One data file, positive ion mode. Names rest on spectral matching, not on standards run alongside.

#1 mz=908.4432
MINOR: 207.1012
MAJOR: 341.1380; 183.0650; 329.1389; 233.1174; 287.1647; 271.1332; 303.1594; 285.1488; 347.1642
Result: No annotation. Retention 12.5 min.

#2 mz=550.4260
MINOR: 379.3357 [C28H43+ (C8H13NO3 lost)]; 398.3555; 175.1119 [C12H15O+]; 271.2069; 550.4240 [C36H56NO3+ precursor]; 81.0698 [C6H9+]; 261.2582 [C19H33+]
MAJOR: 397.3466 [C28H45O+ (C8H11NO2 lost)]; 137.0594 [C8H9O2+]; 533.3989 [C36H53O3+ (NH3 lost)]
Result: Ion formula probably C36H56NO3+. Retention 13.9 min.

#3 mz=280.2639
MAJOR: 95.0854 [C7H11+ (C11H23NO lost)]; 81.0697 [C6H9+ (C12H25NO lost)]; 69.0697 [C5H9+]; 67.0541 [C5H7+]; 109.1011 [C8H13+ (C10H21NO lost)]; 83.0854 [C6H11+ (C12H23NO lost)]; 97.1011 [C7H13+ (C11H21NO lost)]; 93.0697 [C7H9+ (C11H25NO lost)]; 57.0698 [C4H9+]; 107.0854 [C8H11+ (C10H23NO lost)]
Result: Ion formula C18H34NO+; adduct and structure open. Class: Fatty Acyls. Retention 13.8 min.

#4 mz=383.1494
MINOR: 193.0859 [C11H13O3+ (C11H10O3 lost)]; 121.0647 [C8H9O+]; 145.1011 [C11H13+]; 216.0784
MAJOR: 165.0546 [C9H9O3+]; 179.0703 [C10H11O3+]; 201.0909 [C13H13O2+ (C9H10O4 lost)]; 231.1019 [C14H15O3+ (C8H8O3 lost)]; 173.0962 [C12H13O+]
Result: Ion formula C22H23O6+; adduct and structure open. Retention 12.1 min.

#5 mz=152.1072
MINOR: 110.0961 [C7H12N+ (C2H2O lost)]; 135.0802 [C9H11O+ (NH3 lost)]; 55.0541 [C4H7+ (C5H7NO lost)]
MAJOR: 93.0696 [C7H9+ (C2H5NO lost)]; 79.0539 [C6H7+ (C3H7NO lost)]; 91.0540 [C7H7+ (C2H7NO lost)]; 67.0540 [C5H7+ (C4H7NO lost)]; 55.0177 [C3H3O+ (C6H11N lost)]; 95.0489 [C6H7O+ (C3H7N lost)]; 107.0853 [C8H11+ (CH3NO lost)]
Result: Ion formula C9H14NO+; adduct and structure open. Retention 13.3 min.

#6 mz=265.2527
MAJOR: 55.0541 [C4H7+]; 69.0697 [C5H9+ (C13H24O lost)]; 95.0854 [C7H11+ (C11H22O lost)]; 67.0541 [C5H7+ (C13H26O lost)]; 81.0697 [C6H9+ (C12H24O lost)]; 83.0853 [C6H11+ (C12H22O lost)]; 93.0698 [C7H9+ (C11H24O lost)]; 57.0698 [C4H9+]; 121.1011 [C9H13+ (C9H20O lost)]; 97.1011 [C7H13+ (C11H20O lost)]
Result: Ion formula C18H33O+; adduct and structure open. Retention 14.9 min.

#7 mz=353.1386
MINOR: 163.0754 [C10H11O2+ (C11H10O3 lost)]; 171.0806 [C12H11O+ (C9H10O4 lost)]; 231.1021 [C14H15O3+ (C7H6O2 lost)]; 173.0963 [C12H13O+ (C9H8O4 lost)]; 119.0491 [C8H7O+]
MAJOR: 149.0597 [C9H9O2+]; 135.0440 [C8H7O2+]; 179.0704 [C10H11O3+ (C11H10O2 lost)]; 165.0547 [C9H9O3+ (C12H12O2 lost)]; 201.0911 [C13H13O2+ (C8H8O3 lost)]
Result: Ion formula C21H21O5+; adduct and structure open. Retention 12.3 min.

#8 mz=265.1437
MINOR: 192.0780 [C11H12O3+•]; 206.0937 [C12H14O3+•]; 217.0858 [C13H13O3+ (C2H8O lost)]
MAJOR: 181.0859 [C10H13O3+ (C5H8O lost)]; 216.1147 [C14H16O2+•]; 166.0624 [C9H10O3+•]; 59.0491 [C3H7O+]; 173.0962 [C12H13O+ (C3H8O3 lost)]; 201.0909 [C13H13O2+ (C2H8O2 lost)]; 190.0989 [C12H14O2+•]
Result: Ion formula C15H21O4+; adduct and structure open. Retention 11.7 min.

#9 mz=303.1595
MAJOR: 135.0803 [C9H11O+ (C9H12O3 lost)]; 107.0853 [C8H11+ (C10H12O4 lost)]; 79.0540 [C6H7+]; 181.0858 [C10H13O3+ (C8H10O lost)]; 93.0696 [C7H9+]; 91.0540 [C7H7+]; 69.0333 [C4H5O+]; 81.0697 [C6H9+]; 166.0624 [C9H10O3+•]; 117.0699 [C9H9+ (C9H14O4 lost)]
Result: Ion formula C18H23O4+; adduct and structure open. Retention 13.7 min.

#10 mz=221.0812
MAJOR: 146.0726 [C10H10O+•]; 175.0756 [C11H11O2+ (CH2O2 lost)]; 160.0520 [C10H8O2+•]; 176.0834 [C11H12O2+•]; 133.0647 [C9H9O+ (C3H4O3 lost)]; 161.0598 [C10H9O2+ (C2H4O2 lost)]; 121.0647 [C8H9O+ (C4H4O3 lost)]; 193.0861 [C11H13O3+ (CO lost)]; 131.0491 [C9H7O+ (C3H6O3 lost)]; 162.0674 [C10H10O2+•]
Result: Ion formula C12H13O4+; adduct and structure open. Retention 13.6 min.

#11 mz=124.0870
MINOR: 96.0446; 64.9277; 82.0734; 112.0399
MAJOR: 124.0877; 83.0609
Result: Unassigned. Retention 12.3 min.

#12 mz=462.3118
MAJOR: 338.1864 [C20H24N3O2+ (C9H16 lost)]; 198.1278 [C14H16N+]; 270.1241 [C15H16N3O2+ (C14H24 lost)]; 266.1908 [C19H24N+ (C10H16N2O2 lost)]; 279.1983 [C20H25N+•]; 406.2494 [C25H32N3O2+ (C4H8 lost)]; 210.1282 [C15H16N+]; 211.1359 [C15H17N+•]; 334.2531 [C24H32N+ (C5H8N2O2 lost)]; 69.0699
Result: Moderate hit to echinulin, c12cc(CC=C(C)C)cc(CC=C(C)C)c1[nH]c(C(C)(C)C=C)c2CC1NC(=O)C(C)NC1=O; C29H39N3O2 as [M+H]+. The formula is firmer than the structure. Retention 12.5 min.

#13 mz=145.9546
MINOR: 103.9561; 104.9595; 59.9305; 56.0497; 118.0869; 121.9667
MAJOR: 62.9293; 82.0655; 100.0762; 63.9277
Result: Not annotated. Retention 13.4 min.

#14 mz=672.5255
MINOR: 87.0438 [C4H7O2+]; 177.1125 [C8H17O4+]
MAJOR: 89.0595 [C4H9O2+]; 133.0859 [C6H13O3+]
Result: Ion C34H74NO11+, likely [M+NH4]+ of C34H70O11; structure open. Retention 14.9 min.
Candidates for C34H70O11 [M+NH4]+, with the chance of each: CCCCCCCCCCCCCCOCCOCCOCCOCCOCCOCCOCCOCCOCCOCCO, p=28%; CCCCCCCCCCCCC(C)OCCOCCOCCOCCOCCOCCOCCOCCOCCOCCO (in silico), p=5%; none of these, p=67%

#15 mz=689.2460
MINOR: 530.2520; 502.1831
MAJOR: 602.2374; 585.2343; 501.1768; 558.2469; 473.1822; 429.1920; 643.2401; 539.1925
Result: Not annotated. Retention 12.2 min.

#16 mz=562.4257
MINOR: 410.3549; 562.4230 [C37H56NO3+ precursor]; 253.1949 [C19H25+]; 81.0694 [C6H9+]; 269.1901 [C19H25O+]
MAJOR: 137.0594 [C8H9O2+]; 409.3468 [C29H45O+ (C8H11NO2 lost)]; 83.0851 [C6H11+]; 545.3983 [C37H53O3+ (NH3 lost)]; 271.2057 [C19H27O+]
Result: Ion formula C37H56NO3+; adduct and structure open. Retention 14.0 min.

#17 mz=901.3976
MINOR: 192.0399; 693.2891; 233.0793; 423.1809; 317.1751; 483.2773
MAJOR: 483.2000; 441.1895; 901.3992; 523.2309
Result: Unassigned. Retention 12.1 min.

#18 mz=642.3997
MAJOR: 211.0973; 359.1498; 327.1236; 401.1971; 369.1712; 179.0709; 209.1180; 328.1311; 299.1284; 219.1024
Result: Not annotated. Retention 15.1 min.

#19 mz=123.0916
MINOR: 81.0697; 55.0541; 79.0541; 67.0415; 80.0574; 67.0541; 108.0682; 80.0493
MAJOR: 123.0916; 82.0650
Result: Unassigned. Retention 15.3 min.

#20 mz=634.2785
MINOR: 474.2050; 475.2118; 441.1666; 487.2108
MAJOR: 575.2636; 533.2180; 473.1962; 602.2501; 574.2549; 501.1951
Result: No annotation. Retention 15.4 min.

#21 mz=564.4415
MINOR: 275.2734 [C20H35+]; 393.3523 [C29H45+ (C8H13NO3 lost)]; 412.3705; 175.1116 [C12H15O+]; 81.0694 [C6H9+]; 271.2064 [C19H27O+]; 95.0851
MAJOR: 411.3618 [C29H47O+ (C8H11NO2 lost)]; 137.0593 [C8H9O2+]; 547.4139 [C37H55O3+ (NH3 lost)]
Result: Ion formula probably C37H58NO3+. Retention 14.1 min.

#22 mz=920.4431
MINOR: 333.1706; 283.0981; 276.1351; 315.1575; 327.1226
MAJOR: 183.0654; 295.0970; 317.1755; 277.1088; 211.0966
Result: Not annotated. Retention 13.0 min.

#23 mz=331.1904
MINOR: 69.0698 [C5H9+]; 215.0700 [C13H11O3+ (C7H16O lost)]; 81.0698 [C6H9+]
MAJOR: 131.0490 [C9H7O+]; 207.0651 [C11H11O4+ (C9H16 lost)]; 179.0702 [C10H11O3+ (C10H16O lost)]; 161.0596 [C10H9O2+ (C10H18O2 lost)]; 103.0541 [C8H7+]; 189.0545 [C11H9O3+ (C9H18O lost)]; 175.0390 [C10H7O3+ (C10H20O lost)]
Result: Ion formula C20H27O4+; adduct and structure open. Retention 12.9 min.

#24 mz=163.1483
MAJOR: 107.0854 [C8H11+ (C4H8 lost)]; 79.0541 [C6H7+ (C6H12 lost)]; 81.0697 [C6H9+ (C6H10 lost)]; 93.0697 [C7H9+ (C5H10 lost)]; 80.9301; 91.0541 [C7H7+ (C5H12 lost)]; 95.0854 [C7H11+ (C5H8 lost)]; 55.0542 [C4H7+ (C8H12 lost)]; 69.0697 [C5H9+ (C7H10 lost)]; 105.0697 [C8H9+ (C4H10 lost)]
Result: Ion formula C12H19+; adduct and structure open. Retention 12.4 min.

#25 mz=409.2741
MAJOR: 105.0697 [C8H9+]; 119.0855 [C9H11+]; 147.1169 [C11H15+]; 145.1011 [C11H13+]; 93.0697 [C7H9+]; 165.0911 [C10H13O2+]; 95.0490 [C6H7O+]; 151.0755 [C9H11O2+]; 157.1011 [C12H13+]; 95.0853 [C7H11+]
Result: Ion formula C27H37O3+; adduct and structure open. Class: Prenol lipids. Retention 13.0 min.

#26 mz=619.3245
MINOR: 317.1744 [C19H25O4+]; 423.1779 [C23H28NaO6+ (C12H20O2 lost)]; 275.0892 [C13H16NaO5+]; 619.3224 [C35H48NaO8+ precursor]; 285.1490 [C18H21O3+]; 559.3015
MAJOR: 483.1983 [C25H32NaO8+ (C10H16 lost)]
Result: Ion C35H48NaO8+, likely [M+Na]+ of C35H48O8; structure open. Retention 15.2 min.

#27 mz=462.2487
MAJOR: 231.1021 [C14H15O3+]; 165.0548 [C9H9O3+]; 181.0862 [C10H13O3+]; 201.0910 [C13H13O2+]; 195.1017 [C11H15O3+]; 216.1148 [C14H16O2+•]; 247.1333 [C15H19O3+]; 179.0705 [C10H11O3+]; 169.0862 [C9H13O3+]; 181.0497 [C9H9O4+]
Result: Ion C25H36NO7+, likely [M+NH4]+ of C25H32O7; structure open. Retention 11.7 min.

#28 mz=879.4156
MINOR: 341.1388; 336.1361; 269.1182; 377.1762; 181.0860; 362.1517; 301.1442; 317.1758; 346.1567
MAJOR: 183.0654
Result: Not annotated. Retention 12.1 min.

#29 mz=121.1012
MINOR: 103.0541; 53.0385 [C4H5+ (C5H8 lost)]
MAJOR: 91.0541 [C7H7+ (C2H6 lost)]; 95.0490; 79.0541 [C6H7+ (C3H6 lost)]; 93.0697 [C7H9+ (C2H4 lost)]; 55.0541 [C4H7+ (C5H6 lost)]; 77.0384 [C6H5+ (C3H8 lost)]; 105.0698 [C8H9+ (CH4 lost)]; 81.0697 [C6H9+ (C3H4 lost)]
Result: Ion formula C9H13+; adduct and structure open. Retention 12.4 min.

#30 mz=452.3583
MINOR: 131.0714; 103.0755 [C5H11O2+]; 207.1244; 155.0713; 232.7420
MAJOR: 89.0601 [C4H9O2+]; 103.0395 [C4H7O3+]; 133.0867 [C6H13O3+]; 87.0444 [C4H7O2+]; 121.0867 [C5H13O3+]
Result: Ion C23H50NO7+, likely [M+NH4]+ of C23H46O7; structure open. Retention 14.2 min.
Candidates for C23H46O7 [M+NH4]+, with the chance of each: C=CCCCCCCCCCOCCOCCOCCOCCOCCOCCO, p=11%; CCCCCCCCCCCCC(=O)OCCOCCOCCOCCOCCO (in silico), p=5%; none of these, p=84%

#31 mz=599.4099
MAJOR: 233.1544 [C15H21O2+]; 165.0913 [C10H13O2+]; 221.1544 [C14H21O2+]; 121.1011 [C9H13+]; 167.1069 [C10H15O2+]; 107.0854 [C8H11+]; 157.1012 [C12H13+]; 119.0855 [C9H11+]; 203.1434 [C14H19O+]; 145.1013 [C11H13+]
Result: Ion formula C40H55O4+; adduct and structure open. Class: Prenol lipids. Retention 14.4 min.

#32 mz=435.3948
MINOR: 109.1012 [C8H13+]; 133.0861; 137.0965
MAJOR: 154.1227 [C9H16NO+]; 171.1494 [C9H19N2O+]; 89.0597
Result: Ion formula C27H51N2O2+; adduct and structure open. Retention 15.1 min.

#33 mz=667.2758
MAJOR: 563.2664; 517.2239 [C32H29N4O3+ (C5H10O5 lost)]; 589.2457; 580.2680 [C36H38NO6+ (CHN3O2 lost)]; 621.2712 [C36H37N4O6+ (CH2O2 lost)]; 479.2083 [C29H27N4O3+ (C8H12O5 lost)]; 515.2083 [C32H27N4O3+ (C5H12O5 lost)]; 649.2675; 590.2533; 607.2566
Result: Ion C37H39N4O8+, likely [M+H]+ of C37H38N4O8; structure open. Class: Tetrapyrroles and derivatives. Retention 14.8 min.
Candidates for C37H38N4O8 [M+H]+, with the chance of each: C=CC1=C(C)C2=NC1=CC1=NC(=C(CC)C1=CO)C=C1N=C3C(=C1C)C(=O)OC(O)(C(=O)OC)C3=C1NC(=C2)C(C)C1CCC(=O)OCC, p=17%; none of these, p=83%

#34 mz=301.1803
MINOR: 137.1324 [C10H17+ (C9H8O3 lost)]; 192.9948; 69.0696 [C5H9+]; 107.0489 [C7H7O+ (C12H18O2 lost)]; 187.0756 [C12H11O2+ (C7H14O lost)]
MAJOR: 177.0549 [C10H9O3+ (C9H16 lost)]; 123.1167 [C9H15+ (C10H10O3 lost)]; 81.0696 [C6H9+]; 95.0853 [C7H11+]; 159.0441 [C10H7O2+ (C9H18O lost)]
Result: Ion formula C19H25O3+; adduct and structure open. Retention 12.6 min.

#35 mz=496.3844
MINOR: 349.1599; 175.0968 [C8H15O4+]; 177.1125 [C8H17O4+]; 197.1889 [C13H25O+]; 103.0753 [C5H11O2+]
MAJOR: 89.0595 [C4H9O2+]; 103.0387 [C4H7O3+]; 133.0859 [C6H13O3+]; 87.0438 [C4H7O2+]; 131.0703 [C6H11O3+]
Result: Ion C25H54NO8+, likely [M+NH4]+ of C25H50O8; structure open. Class: Carboxylic acids and derivatives. Retention 14.2 min.
Candidates for C25H50O8 [M+NH4]+, with the chance of each: CCCCCCCCCCCCCOCCOCCOCCOCCOCCOCC(=O)O, p=7%; CCCCCCCCCCCCCOC(=O)COCCOCCOCCOCCOCCO (in silico), p=3%; none of these, p=90%

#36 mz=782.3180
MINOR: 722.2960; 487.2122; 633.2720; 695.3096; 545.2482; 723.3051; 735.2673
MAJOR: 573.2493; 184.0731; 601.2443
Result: Not annotated. Retention 13.9 min.

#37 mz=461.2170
MAJOR: 211.0966 [C11H15O4+]; 327.1230 [C19H19O5+ (C6H14O3 lost)]; 219.1020 [C13H15O3+]; 179.0704 [C10H11O3+]; 295.0970; 328.1303 [C19H20O5+•]; 181.0860 [C10H13O3+]; 165.0911 [C10H13O2+]; 359.1493 [C20H23O6+ (C5H10O2 lost)]; 313.1079
Result: Ion C25H33O8+, likely [M+H]+ of C25H32O8; structure open. Retention 15.1 min.

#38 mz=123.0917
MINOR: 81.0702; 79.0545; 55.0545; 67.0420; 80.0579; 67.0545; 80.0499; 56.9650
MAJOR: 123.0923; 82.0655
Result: Not annotated. Retention 14.3 min.

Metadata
Source: Piper
MS platform: Orbitrap ID-X
Preparation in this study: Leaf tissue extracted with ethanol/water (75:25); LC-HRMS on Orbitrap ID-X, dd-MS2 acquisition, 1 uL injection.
Extract: ethanol/water 75:25
Material: leaf
Method: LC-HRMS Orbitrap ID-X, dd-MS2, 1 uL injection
Data set: Piper Plants LC-HRMS Screening
Accession: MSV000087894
